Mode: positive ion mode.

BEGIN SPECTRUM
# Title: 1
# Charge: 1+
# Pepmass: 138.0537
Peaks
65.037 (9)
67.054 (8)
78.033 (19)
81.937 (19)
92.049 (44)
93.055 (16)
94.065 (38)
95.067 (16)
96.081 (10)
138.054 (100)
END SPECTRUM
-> Composition C7H8NO2+; not identified further. Likely class: Pyridines and derivatives. tR 0.1 min.
Assigned peaks: 138.054 C7H8NO2+ (precursor); 94.065 C6H8N+; 92.049 C6H6N+; 78.033 C5H4N+; 67.054 C5H7+

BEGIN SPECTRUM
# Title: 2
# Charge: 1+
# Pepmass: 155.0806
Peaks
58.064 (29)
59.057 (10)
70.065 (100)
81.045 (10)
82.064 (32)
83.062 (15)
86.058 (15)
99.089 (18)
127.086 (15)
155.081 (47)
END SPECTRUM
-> Composition C7H11N2O2+; not identified further. tR 0.5 min.
Chance of each structure for C7H10N2O2 [M+H]+: Cyclo-prolylglycine, O=C1NCC(=O)N2CCCC12 (26%); not listed (74%)
Assigned peaks: 155.081 C7H11N2O2+ (precursor); 127.086 C6H11N2O+; 82.064 C5H8N+; 81.045 C4H5N2+; 70.065 C4H8N+; 58.064 C3H8N+

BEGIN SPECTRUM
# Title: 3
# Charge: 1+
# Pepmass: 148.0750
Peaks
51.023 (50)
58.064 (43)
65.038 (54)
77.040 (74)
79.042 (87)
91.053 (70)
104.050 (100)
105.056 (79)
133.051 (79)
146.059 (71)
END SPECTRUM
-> C9H10NO+; most likely C9H9NO as [M+H]+. No structure assigned. tR 0.6 min.
Assigned peaks: 104.050 C7H6N+; 91.053 C7H7+; 77.040 C6H5+; 65.038 C5H5+; 51.023 C4H3+

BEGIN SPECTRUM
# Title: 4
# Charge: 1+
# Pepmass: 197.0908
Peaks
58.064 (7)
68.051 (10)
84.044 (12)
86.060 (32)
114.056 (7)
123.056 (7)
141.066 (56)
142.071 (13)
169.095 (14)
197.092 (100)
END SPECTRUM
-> Composition C9H13N2O3+; not identified further. tR 0.6 min.
Chance of each structure: CC=C1NC(=O)C2CC(O)CN2C1=O as [M+H]+ (in silico) (11%); O=C1NC(CCO)C(=O)N2CC(O)CC12 as [M+H-H2O]+ (5%); not listed (84%)
Assigned peaks: 197.092 C9H13N2O3+ (precursor); 169.095 C8H13N2O2+; 141.066 C6H9N2O2+; 123.056 C6H7N2O+; 86.060 C4H8NO+; 84.044 C4H6NO+; 58.064 C3H8N+

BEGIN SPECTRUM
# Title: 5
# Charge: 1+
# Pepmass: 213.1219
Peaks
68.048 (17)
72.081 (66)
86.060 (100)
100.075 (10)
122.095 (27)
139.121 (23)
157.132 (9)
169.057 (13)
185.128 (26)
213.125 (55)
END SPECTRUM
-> C10H17N2O3+; most likely C10H16N2O3 as [M+H]+. No structure assigned. tR 0.7 min.
Chance of each structure for C10H16N2O3 [M+H]+: CC(C)C1NC(=O)C2CC(O)CN2C1=O (48%); CC(C)C1NC(=O)C2C(O)CCN2C1=O (6%); not listed (46%)
Assigned peaks: 213.125 C10H17N2O3+ (precursor); 185.128 C9H17N2O2+; 157.132 C8H17N2O+; 139.121 C8H15N2+; 122.095 C8H12N+; 100.075 C5H10NO+; 86.060 C4H8NO+; 72.081 C4H10N+; 68.048 C4H6N+

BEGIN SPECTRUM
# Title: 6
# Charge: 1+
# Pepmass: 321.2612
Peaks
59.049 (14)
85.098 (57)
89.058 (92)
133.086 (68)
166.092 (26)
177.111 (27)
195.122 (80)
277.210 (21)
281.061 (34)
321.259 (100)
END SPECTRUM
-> C17H37O5+; most likely C17H36O5 as [M+H]+. No structure assigned. Likely class: Organooxygen compounds. tR 2.3 min.
Chance of each structure for C17H36O5 [M+H]+: 2-[2-[2-(2-nonoxyethoxy)ethoxy]ethoxy]ethanol, CCCCCCCCCOCCOCCOCCOCCO (49%); 2-[2-[2-[2-(7-methyloctoxy)ethoxy]ethoxy]ethoxy]ethanol, CC(C)CCCCCCOCCOCCOCCOCCO (4%); 2-[2-[2-[2-(2-methyloctoxy)ethoxy]ethoxy]ethoxy]ethanol, CCCCCCC(C)COCCOCCOCCOCCO (4%); 2-[2-[2-[2-(3-methyloctoxy)ethoxy]ethoxy]ethoxy]ethanol, CCCCCC(C)CCOCCOCCOCCOCCO (4%); 2-[2-[2-[2-(6-methyloctoxy)ethoxy]ethoxy]ethoxy]ethanol, CCC(C)CCCCCOCCOCCOCCOCCO (3%); not listed (36%)
Assigned peaks: 321.259 C17H37O5+ (precursor); 195.122 C8H19O5+; 59.049 C3H7O+

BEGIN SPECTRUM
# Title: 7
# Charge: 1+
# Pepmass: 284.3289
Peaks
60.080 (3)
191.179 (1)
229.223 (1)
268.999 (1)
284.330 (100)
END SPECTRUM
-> Composition C19H42N+; not identified further. tR 3.0 min.
Assigned peaks: 284.330 C19H42N+ (precursor); 60.080 C3H10N+

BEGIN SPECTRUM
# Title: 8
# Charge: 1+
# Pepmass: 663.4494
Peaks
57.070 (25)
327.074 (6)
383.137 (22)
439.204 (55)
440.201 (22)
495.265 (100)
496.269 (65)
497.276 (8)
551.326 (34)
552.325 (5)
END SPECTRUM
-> C42H63O4P, [M+H]+: Tris(2,4-di-tert-butylphenyl)phosphate or an isomer (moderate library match). O(c1ccc(C(C)(C)C)cc1C(C)(C)C)P(=O)(Oc1ccc(C(C)(C)C)cc1C(C)(C)C)Oc1ccc(C(C)(C)C)cc1C(C)(C)C. tR 3.9 min.
Assigned peaks: 551.326 C34H48O4P+; 497.276 C30H42O4P+; 495.265 C30H40O4P+; 439.204 C26H32O4P+; 383.137 C22H24O4P+; 327.074 C18H16O4P+

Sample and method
Source: Antarctic bacteria
Mass spectrometer: Agilent QTOF
Study: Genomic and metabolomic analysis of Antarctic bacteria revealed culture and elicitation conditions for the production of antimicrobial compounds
Keywords: Metabolome, Antarctic, Bacteria
Repository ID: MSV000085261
